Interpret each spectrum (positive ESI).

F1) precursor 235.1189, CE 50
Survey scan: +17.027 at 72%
70.0652 <379>[C4H8N+] 82.0520 <113> 110.0711 <999>[C5H8N3+] 138.0670 <49>[C6H8N3O+ loss of C5H7NO] 162.1024 <104>[C9H12N3+ loss of C2H3NO2] 207.1249 <67>[C10H15N4O+ loss of CO] 235.1192 <732>[C11H15N4O2+ (precursor)]
Annotation?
[M+H]+ of Cyclo(his-pro) (C11H14N4O2); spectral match. O=C1NC(Cc2cnc[nH]2)C(=O)N2CCCC12. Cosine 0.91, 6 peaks. Eluted at 1.3 min.

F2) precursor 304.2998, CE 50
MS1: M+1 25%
58.0651 <375>[C3H8N+] 91.0542 <999>[C7H7+] 212.2374 <255>[C14H30N+ loss of C7H8] 304.2998 <426>[C21H38N+ (precursor)]
What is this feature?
[M]+ of C21H38N: Benzododecinium, CCCCCCCCCCCC[N+](C)(C)Cc1ccccc1, or an isomer much like it. Class: Benzene and substituted derivatives. (p = 0.97). Eluted at 1.3 min.
Candidates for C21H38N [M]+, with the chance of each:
  Benzododecinium, CCCCCCCCCCCC[N+](C)(C)Cc1ccccc1 0.97
  other 0.03

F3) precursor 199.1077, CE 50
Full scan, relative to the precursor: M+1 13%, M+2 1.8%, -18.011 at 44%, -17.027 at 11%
55.0543 <83>[C4H7+] 56.0494 <96>[C3H6N+] 69.0699 <135>[C5H9+] 70.0651 <848>[C4H8N+] 72.0807 <907>[C4H10N+] 85.0762 <51>[C4H9N2+] 86.0964 <999>[C5H12N+] 97.0762 <98>[C5H9N2+] 109.0763 <74>[C6H9N2+ loss of C3H6O3] 121.0760 <240>[C7H9N2+ loss of C2H6O3] 125.0710 <322>[C6H9N2O+ loss of C3H6O2] 133.0764 <79>[C8H9N2+ loss of CH6O3] 135.0916 <249>[C8H11N2+ loss of CH2O2 + H2O] 153.1022 <250>[C8H13N2O+ loss of CH2O2] 153.1380 <174> 163.0869 <305>[C9H11N2O+ loss of 2 H2O] 181.0966 <217>[C9H13N2O2+ loss of H2O] 199.1071 <147>[C9H15N2O3+ (precursor)]
Identity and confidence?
Ion formula C9H15N2O3+; adduct and structure open. (p = 1.00). Eluted at 1.3 min.

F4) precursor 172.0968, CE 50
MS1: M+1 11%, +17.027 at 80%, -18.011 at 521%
56.0494 <915>[C3H6N+] 72.0809 <393>[C4H10N+] 73.0842 <188> 112.0760 <196>[C6H10NO+ loss of C2H4O2] 124.0759 <199>[C7H10NO+ loss of CH4O2] 126.1009 <502> 127.0448 <156> 142.0861 <999>[C7H12NO2+ loss of CH2O] 172.0956 <697>[C8H14NO3+ (precursor)]
Annotation?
Ion formula C8H14NO3+; adduct and structure open. (p = 1.00). Eluted at 1.3 min.

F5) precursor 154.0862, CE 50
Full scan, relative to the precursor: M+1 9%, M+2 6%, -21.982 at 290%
55.0542 <53>[C4H7+ loss of C4H5NO2] 70.0650 <22>[C4H8N+ loss of C4H4O2] 79.0538 <21>[C6H7+ loss of C2H5NO2] 80.0493 <36>[C5H6N+ loss of C3H6O2] 81.0701 <37>[C6H9+ loss of C2H3NO2] 84.0807 <134>[C5H10N+ loss of C3H2O2] 96.0440 <20> 108.0807 <507>[C7H10N+ loss of CH2O2] 109.0640 <15> 111.0443 <17> 126.0546 <34>[C6H8NO2+ loss of C2H4] 126.0910 <47>[C7H12NO+ loss of CO] 136.0757 <174>[C8H10NO+ loss of H2O] 154.0862 <999>[C8H12NO2+ (precursor)]
Identity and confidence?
Ion formula C8H12NO2+; adduct and structure open. (p = 1.00). Eluted at 1.3 min.
Candidates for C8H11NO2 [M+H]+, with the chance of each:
  3-pyrrolidin-1-yl-2H-furan-5-one, O=C1C=C(N2CCCC2)CO1 0.13
  other 0.87

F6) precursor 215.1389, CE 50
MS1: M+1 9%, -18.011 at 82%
56.0494 <49> 57.0335 <22> 69.0700 <23>[C5H9+] 70.0651 <999>[C4H8N+] 72.0808 <34>[C4H10N+] 84.0444 <32>[C4H6NO+] 86.0963 <88>[C5H12N+] 98.0963 <19> 102.0551 <13> 112.1122 <15> 116.0705 <19>[C5H10NO2+ loss of C5H9NO] 132.0662 <46> 169.1337 <13>[C9H17N2O+ loss of CH2O2] 215.1393 <23>[C10H19N2O3+ (precursor)]
What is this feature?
Level 3: C10H18N2O3 | [M+H]+ | H-Pro-Val-OH or isomer | CC(C)C(NC(=O)C1CCCN1)C(=O)O. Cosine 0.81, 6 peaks. Eluted at 1.3 min.

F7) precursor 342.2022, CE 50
69.0699 <16> 70.0650 <999>[C4H8N+] 72.0807 <25> 84.0445 <13> 86.0964 <195>[C5H12N+] 183.1492 <203>[C10H19N2O+] 211.1438 <18> 245.1871 <14>
What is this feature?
Likely formula C16H27N3O5 ([M+H]+, ion C16H28N3O5+). (p = 0.98). Eluted at 1.3 min.

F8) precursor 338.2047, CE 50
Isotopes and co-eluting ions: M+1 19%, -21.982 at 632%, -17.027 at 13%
86.0965 <121>[C5H12N+] 140.0684 <343>[C5H11NNaO2+] 154.2003 <91> 201.0864 <85>[C8H13N2O4+] 239.1369 <999>[C10H20N2NaO3+ loss of C5H9NO] 338.2046 <905>[C15H29N3NaO4+ (precursor)]
Identity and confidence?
Likely formula C15H29N3O4 ([M+Na]+, ion C15H29N3NaO4+). (p = 0.95). Eluted at 1.3 min.
Candidates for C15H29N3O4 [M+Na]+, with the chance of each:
  CC(C)C(N)C(=O)NC(C(=O)NC(C(=O)O)C(C)C)C(C)C 0.35
  other 0.65

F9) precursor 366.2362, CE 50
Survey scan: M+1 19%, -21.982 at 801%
140.0681 <94>[C5H11NNaO2+] 154.0839 <217>[C6H13NNaO2+] 250.7285 <92> 253.1537 <339>[C13H21N2O3+] 267.1676 <651>[C12H24N2NaO3+ loss of C5H9NO] 366.2357 <999>[C17H33N3NaO4+ (precursor)]
Which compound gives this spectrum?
Likely formula C17H33N3O4 ([M+Na]+, ion C17H33N3NaO4+). (p = 0.98). Eluted at 1.3 min.

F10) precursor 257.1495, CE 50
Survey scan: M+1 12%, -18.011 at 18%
70.0651 <592>[C4H8N+] 72.0808 <57>[C4H10N+] 81.0707 <48>[C6H9+] 84.0807 <92>[C5H10N+] 86.0962 <97>[C5H12N+] 93.0346 <50> 98.0600 <999>[C5H8NO+] 98.0964 <916>[C6H12N+] 112.0757 <97>[C6H10NO+] 112.1119 <96>[C7H14N+] 126.0551 <185>[C6H8NO2+] 211.1457 <60>
What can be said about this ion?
Ion formula C12H21N2O4+; adduct and structure open. (p = 0.90). Eluted at 1.3 min.
Candidates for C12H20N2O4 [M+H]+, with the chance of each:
  CCC(C)C(NC(=O)C1CCCN1C=O)C(=O)O (in silico) 0.06
  CC(C)CC(NC(=O)C1CCCN1C=O)C(=O)O (in silico) 0.04
  other 0.90

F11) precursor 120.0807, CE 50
42.0339 <12> 56.0494 <283>[C3H6N+ loss of C5H4] 57.0334 <18> 74.0599 <290> 77.0385 <29>[C6H5+ loss of C2H5N] 84.0446 <20> 91.0540 <39>[C7H7+ loss of CH3N] 93.0699 <83>[C7H9+ loss of HCN] 95.0491 <13> 102.0550 <74> 103.0542 <478>[C8H7+ loss of NH3] 105.0446 <17> 120.0807 <999>[C8H10N+ (precursor)]
Identity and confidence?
Ion formula C8H10N+; adduct and structure open. May be an in-source fragment. (p = 1.00). Eluted at 1.3 min.

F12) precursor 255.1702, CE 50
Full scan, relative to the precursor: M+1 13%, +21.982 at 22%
56.0496 <95>[C3H6N+] 70.0650 <999>[C4H8N+] 86.0965 <135>[C5H12N+] 98.0599 <42>[C5H8NO+] 101.1016 <41> 102.0547 <42>[C4H8NO2+] 112.1124 <243>[C7H14N+] 130.1226 <65>[C7H16NO+] 141.8303 <33> 146.9810 <41> 158.1176 <335>[C8H16NO2+ loss of C5H7NO] 255.1719 <66>[C13H23N2O3+ (precursor)]
Best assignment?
Likely formula C13H22N2O3 ([M+H]+, ion C13H23N2O3+). (p = 0.77). Eluted at 1.3 min.

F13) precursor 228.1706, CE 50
70.0650 <999>[C4H8N+] 72.0808 <333>[C4H10N+] 82.0652 <119>[C5H8N+] 84.0807 <370>[C5H10N+] 85.0394 <178>[C3H5N2O+] 86.0963 <366>[C5H12N+] 87.0997 <120> 99.0557 <179>[C4H7N2O+] 99.0919 <264>[C5H11N2+] 112.0757 <168>[C6H10NO+] 127.0865 <368>[C6H11N2O+] 141.1024 <83>[C7H13N2O+ loss of C4H9NO] 183.1129 <210>[C9H15N2O2+ loss of C2H7N] 183.1497 <210>[C10H19N2O+ loss of CH3NO] 211.1442 <629>[C11H19N2O2+ loss of NH3] 228.1699 <122>[C11H22N3O2+ (precursor)]
What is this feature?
Ion formula C11H22N3O2+; adduct and structure open. (p = 0.99). Eluted at 1.3 min.
Candidates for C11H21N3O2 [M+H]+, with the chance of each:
  CC(C)CC1NC(=O)C(CCCN)NC1=O (in silico) 0.07
  3-(4-aminobutyl)-6-propan-2-ylpiperazine-2,5-dione, CC(C)C1NC(=O)C(CCCCN)NC1=O (in silico) 0.04
  other 0.89

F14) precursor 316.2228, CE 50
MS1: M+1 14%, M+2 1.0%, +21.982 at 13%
55.0542 <76>[C4H7+] 70.0651 <14> 72.0807 <999>[C4H10N+] 86.0964 <59>[C5H12N+] 118.0866 <11> 146.0607 <28> 171.1492 <156>[C9H19N2O+] 199.1442 <19> 217.1550 <21>
Annotation?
Ion formula C15H30N3O4+; adduct and structure open. (p = 1.00). Eluted at 1.3 min.

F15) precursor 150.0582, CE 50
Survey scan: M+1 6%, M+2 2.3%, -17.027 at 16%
47.9980 <27> 56.0494 <999>[C3H6N+ loss of C2H6O2S] 61.0106 <654>[C2H5S+ loss of C3H7NO2] 74.0237 <78>[C2H4NO2+ loss of C3H8S] 74.0601 <40>[C3H8NO+ loss of C2H4OS] 84.0438 <30>[C4H6NO+ loss of CH6OS] 86.0600 <33> 87.0264 <85>[C4H7S+ loss of CH5NO2] 98.0853 <31> 102.0551 <117>[C4H8NO2+ loss of CH4S] 104.0530 <365>[C4H10NS+ loss of CH2O2] 133.0319 <186>[C5H9O2S+ loss of NH3]
Best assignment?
Putatively Methionine (C5H11NO2S, [M+H]+): CSCCC(N)C(=O)O. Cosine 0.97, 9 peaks. Eluted at 1.3 min.

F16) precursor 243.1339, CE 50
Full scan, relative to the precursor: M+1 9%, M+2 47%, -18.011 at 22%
56.0496 <44>[C3H6N+] 69.0700 <80>[C5H9+] 70.0649 <212>[C4H8N+] 72.0807 <53>[C4H10N+] 84.0443 <984>[C4H6NO+] 84.0806 <285>[C5H10N+] 85.0395 <51>[C3H5N2O+] 85.0844 <64> 86.0964 <999>[C5H12N+] 94.9911 <42> 98.0599 <347>[C5H8NO+] 98.0964 <276>[C6H12N+] 121.0645 <57>[C8H9O+] 126.0550 <84>[C6H8NO2+] 132.1021 <192>[C6H14NO2+] 197.1282 <205>[C10H17N2O2+ loss of CH2O2] 198.1691 <61> 226.1622 <200>
Which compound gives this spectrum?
Ion formula C11H19N2O4+; adduct and structure open. Class: Carboxylic acids and derivatives. (p = 1.00). Eluted at 1.3 min.

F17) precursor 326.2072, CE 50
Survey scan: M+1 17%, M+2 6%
70.0650 <999>[C4H8N+] 72.0809 <39> 86.0964 <76>[C5H12N+] 104.9413 <16> 106.1158 <18> 116.0706 <81>[C5H10NO2+] 125.0719 <19> 183.1490 <139>[C10H19N2O+] 229.1558 <93> 231.2074 <20> 264.9074 <17> 288.1139 <16>
Annotation?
Likely formula C16H27N3O4 ([M+H]+, ion C16H28N3O4+). (p = 0.99). Eluted at 1.3 min.
Candidates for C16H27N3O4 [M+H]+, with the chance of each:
  Pro-Ile-Pro, CCC(C)C(NC(=O)C1CCCN1)C(=O)N1CCCC1C(=O)O 0.16
  Ile-Pro-Pro, CCC(C)C(N)C(=O)N1CCCC1C(=O)N1CCCC1C(=O)O 0.08
  Pro-Leu-Pro, CC(C)CC(NC(=O)C1CCCN1)C(=O)N1CCCC1C(=O)O 0.07
  other 0.69

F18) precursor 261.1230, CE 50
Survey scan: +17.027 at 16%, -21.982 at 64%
56.0497 <153> 68.0494 <346> 70.0651 <999>[C4H8N+] 84.0444 <441>[C4H6NO+] 84.0811 <149> 86.0600 <241>[C4H8NO+] 86.0966 <223>[C5H12N+] 91.0542 <215> 98.0600 <279>[C5H8NO+] 107.0491 <765>[C7H7O+] 120.0809 <969>[C8H10N+] 136.0756 <810>[C8H10NO+] 141.1028 <148>[C7H13N2O+] 154.0747 <168> 155.0809 <166>[C7H11N2O2+] 187.1219 <258> 197.1292 <560> 261.1249 <291>[C14H17N2O3+ (precursor)]
Identity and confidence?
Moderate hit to cyclo(tyrosyl-prolyl), O=C1C(Cc2ccc(O)cc2)N=C(O)C2CCCN12; C14H16N2O3 as [M+H]+. The formula is firmer than the structure. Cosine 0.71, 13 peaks. Eluted at 1.3 min.

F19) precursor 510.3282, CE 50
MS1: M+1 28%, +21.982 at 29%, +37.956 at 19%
61.9754 <50> 70.0651 <999>[C4H8N+] 72.0807 <519>[C4H10N+] 116.0706 <166>[C5H10NO2+] 157.0068 <48> 171.1495 <134>[C9H19N2O+] 199.1453 <80> 213.1236 <521>[C10H17N2O3+] 225.1652 <52> 398.2801 <48>[C24H36N3O2+]
What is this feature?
Likely formula C25H43N5O6 ([M+H]+, ion C25H44N5O6+). (p = 0.99). Eluted at 1.3 min.
Candidates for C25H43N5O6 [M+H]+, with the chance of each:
  CC(C)C(N)C(=O)NC(C(=O)NC(C(=O)N1CCCC1C(=O)N1CCCC1C(=O)O)C(C)C)C(C)C 0.53
  other 0.47

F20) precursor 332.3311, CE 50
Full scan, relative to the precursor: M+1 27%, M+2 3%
58.0651 <389>[C3H8N+] 74.0601 <15> 86.0965 <40> 91.0542 <999>[C7H7+] 173.1284 <13> 187.1441 <20> 240.2686 <224>[C16H34N+ loss of C7H8] 332.3312 <400>[C23H42N+ (precursor)]
Best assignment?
Ion formula C23H42N+; adduct and structure open. (p = 1.00). Eluted at 1.3 min.

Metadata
Species: Escherichia coli
MS platform: Thermo Orbitrap Exploris 240
Strain: clinical isolate
Time: 2 h
Dose: 4x MIC
Material: culture supernatant
Title: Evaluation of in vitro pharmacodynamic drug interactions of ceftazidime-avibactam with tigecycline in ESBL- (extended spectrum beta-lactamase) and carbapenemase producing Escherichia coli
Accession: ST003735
